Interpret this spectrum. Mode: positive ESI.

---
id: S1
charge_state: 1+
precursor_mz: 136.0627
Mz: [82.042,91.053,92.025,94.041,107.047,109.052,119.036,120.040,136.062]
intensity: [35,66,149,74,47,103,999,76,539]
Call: Putatively Adenine (C5H5N5, [M+H]+): Nc1ncnc2[nH]cnc12. Compound class: Organoheterocyclic compounds > Imidazopyrimidines. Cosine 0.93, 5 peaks. Retention time: 18 s.
Peak assignments: 136.062 = C5H6N5+ precursor; 119.036 = C5H3N4+ loss of NH3; 109.052 = C4H5N4+ loss of HCN; 94.041 = C4H4N3+ loss of CH2N2; 92.025 = C4H2N3+ loss of CH4N2; 82.042 = C3H4N3+ loss of C2H2N2

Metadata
Source given for the study: food metagenome
MS platform: maXis
Preparation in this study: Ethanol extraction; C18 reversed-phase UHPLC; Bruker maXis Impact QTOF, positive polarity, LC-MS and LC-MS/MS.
Method: C18 RP-UHPLC, maXis Impact, positive mode
Extract: ethanol
Material: food
Setting: New York food
Study: UrbanizationGradient Foods
Keywords: food, amazon
